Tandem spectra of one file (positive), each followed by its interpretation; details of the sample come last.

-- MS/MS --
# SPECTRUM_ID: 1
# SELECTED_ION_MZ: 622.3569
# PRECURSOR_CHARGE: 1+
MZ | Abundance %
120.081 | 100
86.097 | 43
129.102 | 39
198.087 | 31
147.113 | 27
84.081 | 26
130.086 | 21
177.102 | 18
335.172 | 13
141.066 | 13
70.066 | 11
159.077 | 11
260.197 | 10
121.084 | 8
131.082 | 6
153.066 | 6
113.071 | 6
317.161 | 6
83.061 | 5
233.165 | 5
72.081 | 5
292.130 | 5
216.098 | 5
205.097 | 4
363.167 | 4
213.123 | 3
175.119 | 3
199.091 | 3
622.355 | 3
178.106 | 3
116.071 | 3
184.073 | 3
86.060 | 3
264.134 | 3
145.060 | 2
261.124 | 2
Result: C29H48N7O8+; most likely C29H47N7O8 as [M+H]+. No structure assigned. Class: Polypeptides. RT 129 s.
Possible structures for C29H47N7O8 [M+H]+ (probability): 0.11 CC(C)CC(NC(=O)C(Cc1ccccc1)NC(=O)CNC(=O)C(CO)NC(=O)C(C)N)C(=O)NC(CCCCN)C(=O)O (in silico); 0.89 other
Peak formulas, by exact mass: 622.355 C29H48N7O8+ (precursor); 335.172 C16H23N4O4+; 317.161 C16H21N4O3+; 292.130 C14H18N3O4+; 260.197 C12H26N3O3+; 233.165 C14H21N2O+; 216.098 C8H14N3O4+; 205.097 C11H13N2O2+; 198.087 C8H12N3O3+; 177.102 C10H13N2O+; 159.077 C6H11N2O3+; 153.066 C7H9N2O2+; 147.113 C6H15N2O2+; 141.066 C6H9N2O2+; 131.082 C5H11N2O2+; 130.086 C6H12NO2+; 129.102 C6H13N2O+; 120.081 C8H10N+; 113.071 C5H9N2O+; 86.097 C5H12N+; 84.081 C5H10N+; 83.061 C4H7N2+; 72.081 C4H10N+; 70.066 C4H8N+

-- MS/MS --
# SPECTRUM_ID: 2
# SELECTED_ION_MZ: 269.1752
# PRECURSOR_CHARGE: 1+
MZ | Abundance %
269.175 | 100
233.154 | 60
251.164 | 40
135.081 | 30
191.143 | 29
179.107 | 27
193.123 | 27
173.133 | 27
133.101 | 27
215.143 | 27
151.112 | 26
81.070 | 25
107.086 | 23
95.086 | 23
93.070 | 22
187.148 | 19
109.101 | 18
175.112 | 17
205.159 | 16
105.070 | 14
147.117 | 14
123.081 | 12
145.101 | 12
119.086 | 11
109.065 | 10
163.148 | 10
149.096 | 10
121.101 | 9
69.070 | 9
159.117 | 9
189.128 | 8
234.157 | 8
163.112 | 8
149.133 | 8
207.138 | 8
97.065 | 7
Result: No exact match. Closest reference: Dihydroartemisinin, CC1CCC2C(C)C(O)OC3OC4(C)CCC1C32OO4 ([M+H-H2O]+ 267.1591), shifted by +2.0157 (+H2). Ion formula C15H25O4+. The link is tentative. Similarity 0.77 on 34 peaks. RT 133 s.
Peak formulas, by exact mass: 269.175 C15H25O4+ (precursor); 251.164 C15H23O3+; 233.154 C15H21O2+; 215.143 C15H19O+; 207.138 C13H19O2+; 205.159 C14H21O+; 193.123 C12H17O2+; 191.143 C13H19O+; 189.128 C13H17O+; 187.148 C14H19+; 175.112 C12H15O+; 173.133 C13H17+; 163.148 C12H19+; 163.112 C11H15O+; 159.117 C12H15+; 151.112 C10H15O+; 149.133 C11H17+; 149.096 C10H13O+; 147.117 C11H15+; 145.101 C11H13+; 135.081 C9H11O+; 133.101 C10H13+; 123.081 C8H11O+; 119.086 C9H11+; 109.101 C8H13+; 109.065 C7H9O+; 107.086 C8H11+; 105.070 C8H9+; 97.065 C6H9O+; 95.086 C7H11+; 93.070 C7H9+; 81.070 C6H9+; 69.070 C5H9+

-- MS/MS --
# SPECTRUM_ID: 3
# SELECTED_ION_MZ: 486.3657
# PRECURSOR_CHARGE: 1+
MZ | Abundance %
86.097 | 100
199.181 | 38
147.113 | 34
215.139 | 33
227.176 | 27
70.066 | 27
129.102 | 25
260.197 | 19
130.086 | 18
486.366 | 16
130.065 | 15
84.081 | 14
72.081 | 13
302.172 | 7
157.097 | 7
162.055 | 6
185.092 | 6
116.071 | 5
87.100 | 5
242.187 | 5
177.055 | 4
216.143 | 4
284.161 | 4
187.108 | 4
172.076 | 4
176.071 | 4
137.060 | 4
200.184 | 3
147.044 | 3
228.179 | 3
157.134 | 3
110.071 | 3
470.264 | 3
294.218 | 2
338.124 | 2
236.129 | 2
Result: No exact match. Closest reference: isoleucylisoleucyllysine, CCC(C)C(N)C(=O)NC(C(=O)NC(CCCCN)C(=O)O)C(C)CC ([M+H]+ 373.2809), shifted by +113.0841 (+C6H11NO). Likely C24H47N5O5, observed as [M+H]+. The link is tentative. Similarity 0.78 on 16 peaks. RT 135 s.
Peak formulas, by exact mass: 486.366 C24H48N5O5+ (precursor); 260.197 C12H26N3O3+; 242.187 C12H24N3O2+; 227.176 C12H23N2O2+; 215.139 C10H19N2O3+; 199.181 C11H23N2O+; 147.113 C6H15N2O2+; 130.086 C6H12NO2+; 129.102 C6H13N2O+; 116.071 C5H10NO2+; 110.071 C5H8N3+; 86.097 C5H12N+; 84.081 C5H10N+; 72.081 C4H10N+; 70.066 C4H8N+

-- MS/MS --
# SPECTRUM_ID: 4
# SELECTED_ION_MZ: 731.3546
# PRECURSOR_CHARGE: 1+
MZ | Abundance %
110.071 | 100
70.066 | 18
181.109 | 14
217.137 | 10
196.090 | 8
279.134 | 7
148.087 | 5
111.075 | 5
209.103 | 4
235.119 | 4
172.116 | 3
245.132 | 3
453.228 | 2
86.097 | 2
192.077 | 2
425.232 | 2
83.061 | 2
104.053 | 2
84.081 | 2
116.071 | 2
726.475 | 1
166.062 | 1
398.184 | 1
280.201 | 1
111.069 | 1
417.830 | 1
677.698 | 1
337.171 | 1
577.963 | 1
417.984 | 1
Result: Composition C34H51N8O8S+; not identified further. Class: Carboxylic acids and derivatives. RT 137 s.
Peak formulas, by exact mass: 217.137 C10H21N2OS+; 209.103 C9H13N4O2+; 196.090 C9H14N3S+; 181.109 C8H13N4O+; 148.087 C8H10N3+; 110.071 C5H8N3+; 70.066 C4H8N+

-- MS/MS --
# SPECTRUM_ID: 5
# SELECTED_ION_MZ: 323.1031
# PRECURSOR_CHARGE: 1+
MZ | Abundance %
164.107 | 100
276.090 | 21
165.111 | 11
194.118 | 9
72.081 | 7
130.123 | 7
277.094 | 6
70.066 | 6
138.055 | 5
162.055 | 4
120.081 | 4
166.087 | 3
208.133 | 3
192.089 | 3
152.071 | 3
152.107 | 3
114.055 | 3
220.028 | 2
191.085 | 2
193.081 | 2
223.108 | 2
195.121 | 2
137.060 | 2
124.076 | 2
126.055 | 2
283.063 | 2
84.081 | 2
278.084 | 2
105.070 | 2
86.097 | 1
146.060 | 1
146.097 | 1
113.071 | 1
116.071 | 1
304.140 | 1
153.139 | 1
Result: Best formula C18H14N2O4 as [M+H]+; not identified further. RT 137 s.
Peak formulas, by exact mass: 276.090 C17H12N2O2+•; 162.055 C9H8NO2+; 138.055 C7H8NO2+; 70.066 C4H8N+

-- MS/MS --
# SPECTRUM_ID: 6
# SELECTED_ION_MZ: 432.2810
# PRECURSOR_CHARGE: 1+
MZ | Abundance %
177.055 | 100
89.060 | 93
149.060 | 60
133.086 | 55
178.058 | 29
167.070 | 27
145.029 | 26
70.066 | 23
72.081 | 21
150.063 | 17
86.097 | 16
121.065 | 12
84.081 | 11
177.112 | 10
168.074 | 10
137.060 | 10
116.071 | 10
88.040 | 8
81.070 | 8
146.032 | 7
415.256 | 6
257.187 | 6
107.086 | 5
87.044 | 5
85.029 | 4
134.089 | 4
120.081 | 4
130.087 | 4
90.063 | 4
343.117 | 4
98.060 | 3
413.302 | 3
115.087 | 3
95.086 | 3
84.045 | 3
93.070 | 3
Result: Composition C18H42NO10+; not identified further. Class: Organooxygen compounds. RT 143 s.
Peak formulas, by exact mass: 177.112 C8H17O4+; 177.055 C10H9O3+; 167.070 C9H11O3+; 149.060 C9H9O2+; 145.029 C9H5O2+; 137.060 C8H9O2+; 133.086 C6H13O3+; 121.065 C8H9O+; 107.086 C8H11+; 89.060 C4H9O2+; 87.044 C4H7O2+; 85.029 C4H5O2+; 81.070 C6H9+

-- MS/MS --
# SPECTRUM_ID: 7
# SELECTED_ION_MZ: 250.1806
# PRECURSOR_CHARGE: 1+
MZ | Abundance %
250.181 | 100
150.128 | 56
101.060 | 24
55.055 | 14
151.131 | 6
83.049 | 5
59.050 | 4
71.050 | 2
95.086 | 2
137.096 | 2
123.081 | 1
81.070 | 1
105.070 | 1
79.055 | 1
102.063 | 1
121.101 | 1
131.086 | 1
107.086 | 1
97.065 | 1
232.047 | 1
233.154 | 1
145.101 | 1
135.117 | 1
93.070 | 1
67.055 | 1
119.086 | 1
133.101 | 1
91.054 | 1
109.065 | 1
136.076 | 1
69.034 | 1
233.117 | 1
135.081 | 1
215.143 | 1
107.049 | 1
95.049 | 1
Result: Composition C15H24NO2+; not identified further. RT 155 s.
Peak formulas, by exact mass: 250.181 C15H24NO2+ (precursor); 150.128 C10H16N+; 101.060 C5H9O2+; 83.049 C5H7O+; 59.050 C3H7O+; 55.055 C4H7+

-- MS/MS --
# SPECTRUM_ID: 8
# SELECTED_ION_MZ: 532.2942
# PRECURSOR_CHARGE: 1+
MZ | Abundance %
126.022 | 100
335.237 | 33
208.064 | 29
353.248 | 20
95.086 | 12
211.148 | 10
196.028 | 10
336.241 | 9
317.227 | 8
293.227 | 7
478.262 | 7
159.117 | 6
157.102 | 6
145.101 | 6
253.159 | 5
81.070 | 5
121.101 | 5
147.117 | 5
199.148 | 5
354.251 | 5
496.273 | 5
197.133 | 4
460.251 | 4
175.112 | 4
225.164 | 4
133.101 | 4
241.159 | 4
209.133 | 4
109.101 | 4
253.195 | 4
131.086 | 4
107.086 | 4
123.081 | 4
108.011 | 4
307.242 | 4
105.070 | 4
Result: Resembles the [M+H]+ spectrum of Taurocholic acid (CC(CCC(O)=NCCS(=O)(=O)O)C1CCC2C3C(O)CC4CC(O)CCC4(C)C3CC(O)C12C, m/z 516.2990); the precursor differs by +O. That gives C26H45NO8S ([M+H]+). Treat the relationship as a lead only. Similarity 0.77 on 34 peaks. RT 176 s.
Peak formulas, by exact mass: 478.262 C26H40NO5S+; 353.248 C24H33O2+; 335.237 C24H31O+; 253.159 C18H21O+; 241.159 C17H21O+; 225.164 C17H21+; 211.148 C16H19+; 209.133 C16H17+; 208.064 C7H14NO4S+; 199.148 C15H19+; 197.133 C15H17+; 175.112 C12H15O+; 159.117 C12H15+; 157.102 C12H13+; 147.117 C11H15+; 145.101 C11H13+; 133.101 C10H13+; 131.086 C10H11+; 126.022 C2H8NO3S+; 123.081 C8H11O+; 109.101 C8H13+; 107.086 C8H11+; 105.070 C8H9+; 95.086 C7H11+; 81.070 C6H9+

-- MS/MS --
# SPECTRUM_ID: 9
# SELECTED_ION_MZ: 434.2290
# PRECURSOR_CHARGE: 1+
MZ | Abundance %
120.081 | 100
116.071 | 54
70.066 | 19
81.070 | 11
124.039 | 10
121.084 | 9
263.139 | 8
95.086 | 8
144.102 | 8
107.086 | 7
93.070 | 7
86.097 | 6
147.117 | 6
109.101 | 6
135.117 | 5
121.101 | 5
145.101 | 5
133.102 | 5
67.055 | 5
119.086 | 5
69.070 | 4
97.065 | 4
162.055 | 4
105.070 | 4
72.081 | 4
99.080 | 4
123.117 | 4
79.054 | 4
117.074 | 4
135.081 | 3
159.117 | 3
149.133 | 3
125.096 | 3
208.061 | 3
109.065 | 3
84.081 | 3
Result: C22H32N3O6+; most likely C22H31N3O6 as [M+H]+. No structure assigned. RT 192 s.
Peak formulas, by exact mass: 263.139 C14H19N2O3+; 162.055 C9H8NO2+; 147.117 C11H15+; 145.101 C11H13+; 144.102 C7H14NO2+; 135.117 C10H15+; 133.102 C10H13+; 124.039 C6H6NO2+; 120.081 C8H10N+; 119.086 C9H11+; 116.071 C5H10NO2+; 109.101 C8H13+; 107.086 C8H11+; 97.065 C6H9O+; 95.086 C7H11+; 93.070 C7H9+; 86.097 C5H12N+; 81.070 C6H9+; 70.066 C4H8N+; 69.070 C5H9+; 67.055 C5H7+

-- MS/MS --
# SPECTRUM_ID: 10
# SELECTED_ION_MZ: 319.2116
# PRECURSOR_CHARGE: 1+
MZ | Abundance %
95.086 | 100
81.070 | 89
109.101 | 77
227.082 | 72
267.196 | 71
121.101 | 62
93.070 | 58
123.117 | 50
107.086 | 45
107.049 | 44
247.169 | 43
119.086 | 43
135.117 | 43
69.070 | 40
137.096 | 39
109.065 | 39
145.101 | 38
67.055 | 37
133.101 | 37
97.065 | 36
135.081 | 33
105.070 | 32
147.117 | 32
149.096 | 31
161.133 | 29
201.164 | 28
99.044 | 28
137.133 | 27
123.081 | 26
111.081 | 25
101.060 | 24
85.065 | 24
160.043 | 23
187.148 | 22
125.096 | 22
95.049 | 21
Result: C16H31O6+; most likely C16H30O6 as [M+H]+. No structure assigned. RT 193 s.
Peak formulas, by exact mass: 247.169 C16H23O2+; 201.164 C15H21+; 187.148 C14H19+; 161.133 C12H17+; 149.096 C10H13O+; 147.117 C11H15+; 145.101 C11H13+; 137.133 C10H17+; 137.096 C9H13O+; 135.117 C10H15+; 135.081 C9H11O+; 133.101 C10H13+; 125.096 C8H13O+; 123.117 C9H15+; 123.081 C8H11O+; 119.086 C9H11+; 111.081 C7H11O+; 109.101 C8H13+; 109.065 C7H9O+; 107.086 C8H11+; 107.049 C7H7O+; 105.070 C8H9+; 101.060 C5H9O2+; 99.044 C5H7O2+; 97.065 C6H9O+; 95.086 C7H11+; 95.049 C6H7O+; 93.070 C7H9+; 85.065 C5H9O+; 81.070 C6H9+; 69.070 C5H9+; 67.055 C5H7+

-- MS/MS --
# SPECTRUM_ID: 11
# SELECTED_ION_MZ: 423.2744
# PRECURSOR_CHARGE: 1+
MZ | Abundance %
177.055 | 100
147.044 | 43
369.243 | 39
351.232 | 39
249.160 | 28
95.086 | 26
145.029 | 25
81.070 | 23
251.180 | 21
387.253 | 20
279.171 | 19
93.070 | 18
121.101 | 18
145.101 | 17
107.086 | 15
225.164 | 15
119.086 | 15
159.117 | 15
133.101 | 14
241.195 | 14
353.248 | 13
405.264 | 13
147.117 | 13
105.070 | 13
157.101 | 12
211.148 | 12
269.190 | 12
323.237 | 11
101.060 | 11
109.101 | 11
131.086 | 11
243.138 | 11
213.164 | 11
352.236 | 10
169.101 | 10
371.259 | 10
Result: Best ion formula, uncertain: C24H39O6+. RT 199 s.
Peak formulas, by exact mass: 405.264 C24H37O5+; 387.253 C24H35O4+; 369.243 C24H33O3+; 351.232 C24H31O2+; 323.237 C23H31O+; 241.195 C18H25+; 225.164 C17H21+; 213.164 C16H21+; 211.148 C16H19+; 177.055 C10H9O3+; 169.101 C13H13+; 159.117 C12H15+; 157.101 C12H13+; 147.117 C11H15+; 147.044 C9H7O2+; 145.101 C11H13+; 145.029 C9H5O2+; 133.101 C10H13+; 131.086 C10H11+; 119.086 C9H11+; 109.101 C8H13+; 107.086 C8H11+; 105.070 C8H9+; 101.060 C5H9O2+; 95.086 C7H11+; 93.070 C7H9+; 81.070 C6H9+

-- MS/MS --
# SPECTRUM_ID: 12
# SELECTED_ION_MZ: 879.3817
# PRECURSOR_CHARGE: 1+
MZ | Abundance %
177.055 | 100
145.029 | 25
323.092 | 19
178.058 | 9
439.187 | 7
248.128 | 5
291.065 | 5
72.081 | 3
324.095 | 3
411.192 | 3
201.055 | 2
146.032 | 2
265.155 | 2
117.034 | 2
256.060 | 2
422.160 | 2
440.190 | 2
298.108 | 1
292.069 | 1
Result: No annotation. RT 208 s.

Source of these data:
Organism: Mus musculus
Acquired on: Q Exactive
Method: C18 positive mode DDA Q Exactive
Material: feces
Project: Maternal Infant Mouse Antibiotics
